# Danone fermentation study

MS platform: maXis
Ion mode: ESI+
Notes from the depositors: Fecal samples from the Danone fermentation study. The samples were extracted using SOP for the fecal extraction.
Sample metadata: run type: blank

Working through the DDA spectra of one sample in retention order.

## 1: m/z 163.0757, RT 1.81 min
79.0539 : 5 [C6H7+ (loss of C4H4O2)]; 99.0450 : 5; 105.0342 : 48 [C7H5O+ (loss of C3H6O)]
106.9451 : 5; 116.9627 : 5; 142.9682 : 5
157.9854 : 6; 161.0627 : 7; 163.0751 : 100 [C10H11O2+ (precursor)]
Likely formula C10H10O2 ([M+H]+, ion C10H11O2+).
Possible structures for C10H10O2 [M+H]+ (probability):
  0.44 Allyl benzoate, C=CCOC(=O)c1ccccc1
  0.17 1-(7-methoxycyclohepta-1,3,4,6-tetraen-1-yl)ethanone, COC1=CC=C=CC=C1C(C)=O
  0.07 Benzoylacetone, CC(=O)CC(=O)c1ccccc1
  0.32 not listed

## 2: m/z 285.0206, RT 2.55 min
92.0494 : 10 [C6H6N+]; 108.0437 : 25 [C6H6NO+]; 110.0584 : 2
130.0157 : 5 [C4H5ClN3+]; 156.0111 : 100 [C6H6NO2S+]; 157.0135 : 8
158.0045 : 2; 285.0206 : 55 [C10H10ClN4O2S+ (precursor)]
[M+H]+ of Sulfachloropyridazine (C10H9ClN4O2S); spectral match. Nc1ccc(S(=O)(=O)Nc2ccc(Cl)nn2)cc1 The isomer Sulfaclozine (Nc1ccc(S(=O)(=O)Nc2cncc(Cl)n2)cc1) fits about as well.

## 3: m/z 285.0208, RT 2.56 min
92.0496 : 7 [C6H6N+]; 108.0436 : 16 [C6H6NO+]; 110.0579 : 1
130.0168 : 2 [C4H5ClN3+]; 156.0111 : 100 [C6H6NO2S+]; 157.0133 : 8
158.0081 : 2; 285.0207 : 54 [C10H10ClN4O2S+ (precursor)]
[M+H]+ of Sulfachloropyridazine (C10H9ClN4O2S); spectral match. Nc1ccc(S(=O)(=O)Nc2ccc(Cl)nn2)cc1 Ambiguous: Sulfaclozine (Nc1ccc(S(=O)(=O)Nc2cncc(Cl)n2)cc1) fits too. Belongs to Benzene and substituted derivatives.

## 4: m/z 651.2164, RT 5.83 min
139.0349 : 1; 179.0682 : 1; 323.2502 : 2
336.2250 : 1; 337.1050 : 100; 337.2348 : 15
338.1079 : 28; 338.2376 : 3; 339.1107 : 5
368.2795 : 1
Ion formula C36H36NaO10+; adduct and structure open.

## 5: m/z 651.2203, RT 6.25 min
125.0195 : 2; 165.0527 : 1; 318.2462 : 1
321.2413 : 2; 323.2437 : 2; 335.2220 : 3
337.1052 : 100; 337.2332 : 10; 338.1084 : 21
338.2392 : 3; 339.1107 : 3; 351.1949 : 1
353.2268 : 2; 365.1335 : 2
Ion formula C36H36NaO10+; adduct and structure open.

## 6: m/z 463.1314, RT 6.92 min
167.0554 : 16; 223.0622 : 100; 225.0428 : 69
226.0455 : 15; 227.0435 : 13; 266.9964 : 14 [C12H4F3NOS+•]
283.0345 : 11; 297.0822 : 29; 298.0785 : 14
299.0609 : 78; 300.0622 : 19; 301.0562 : 12
355.0716 : 15; 371.1020 : 24
Ion formula C23H22F3N2O3S+; adduct and structure open.

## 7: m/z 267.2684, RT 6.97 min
79.0573 : 12; 81.0700 : 26 [C6H9+]; 83.0856 : 89 [C6H11+]
95.0848 : 100 [C7H11+]; 97.1011 : 77 [C7H13+]; 109.1001 : 66 [C8H13+]
111.1161 : 32 [C8H15+]; 123.1163 : 63 [C9H15+]; 124.1207 : 13
137.1321 : 22 [C10H17+]; 212.1439 : 24; 221.1522 : 43
249.2560 : 66 [C18H33+ (loss of H2O)]; 267.2667 : 86 [C18H35O+ (precursor)]
Ion formula C18H35O+; adduct and structure open.

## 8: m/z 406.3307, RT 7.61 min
89.0593 : 2; 133.0882 : 1; 149.0628 : 1
151.1017 : 2; 155.1824 : 1; 179.0743 : 2
214.9779 : 1; 266.1823 : 3; 344.6626 : 1
360.2399 : 2; 360.3250 : 14 [C24H42NO+ (loss of CH2O2)]; 361.3321 : 5 [C24H43NO+•]
386.3343 : 2; 406.3302 : 100 [C25H44NO3+ (precursor)]
Ion formula C25H44NO3+; adduct and structure open.

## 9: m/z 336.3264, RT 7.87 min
81.0703 : 11 [C6H9+]; 83.0832 : 9; 95.0852 : 13 [C7H11+]
97.1011 : 10 [C7H13+]; 109.1006 : 13 [C8H13+]; 114.0915 : 9 [C6H12NO+]
121.1002 : 10 [C9H13+]; 123.1163 : 14 [C9H15+]; 142.1209 : 8
198.1870 : 8; 301.2899 : 27 [C22H37+ (loss of H2O + NH3)]; 319.3004 : 92 [C22H39O+ (loss of NH3)]
320.3019 : 18; 336.3255 : 100 [C22H42NO+ (precursor)]
Ion formula C22H42NO+; adduct and structure open.

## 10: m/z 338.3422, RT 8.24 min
83.0853 : 5 [C6H11+]; 85.1013 : 2 [C6H13+]; 95.0860 : 3 [C7H11+]
97.1019 : 3 [C7H13+]; 111.1163 : 3 [C8H15+]; 114.0919 : 2 [C6H12NO+]
121.1009 : 4 [C9H13+]; 128.1074 : 2 [C7H14NO+]; 135.1168 : 3 [C10H15+]
254.2487 : 2 [C16H32NO+ (loss of C6H12)]; 303.3054 : 5 [C22H39+ (loss of H2O + NH3)]; 321.3158 : 15 [C22H41O+ (loss of NH3)]
322.3198 : 3; 338.3420 : 100 [C22H44NO+ (precursor)]
Lipid FA 22:1 amide (C22H43NO, [M+H]+), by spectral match.

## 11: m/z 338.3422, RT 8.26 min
83.0856 : 5 [C6H11+]; 95.0863 : 2 [C7H11+]; 97.1012 : 6 [C7H13+]
109.1008 : 2 [C8H13+]; 111.1168 : 2 [C8H15+]; 114.0905 : 3 [C6H12NO+]
121.1015 : 2 [C9H13+]; 135.1165 : 4 [C10H15+]; 142.1232 : 3 [C8H16NO+]
149.1324 : 3 [C11H17+]; 303.3041 : 6 [C22H39+ (loss of H2O + NH3)]; 321.3161 : 17 [C22H41O+ (loss of NH3)]
322.3182 : 4; 338.3417 : 100 [C22H44NO+ (precursor)]
[M+H]+ of FA 22:1 amide, C22H43NO; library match, given at the level the spectrum supports. Compound class: fatty acid amide.

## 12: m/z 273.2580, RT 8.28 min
79.0543 : 11 [C6H7+]; 81.0715 : 12; 93.0702 : 12 [C7H9+]
95.0848 : 11 [C7H11+]; 109.1031 : 23; 121.1034 : 21
122.1036 : 12; 149.1313 : 24 [C11H17+]; 161.1345 : 13
163.1485 : 100 [C12H19+]; 164.1479 : 11; 190.1641 : 12
191.1797 : 19 [C14H23+ (loss of C6H10)]; 273.2576 : 78 [C20H33+ (precursor)]
Ion formula C20H33+; adduct and structure open.
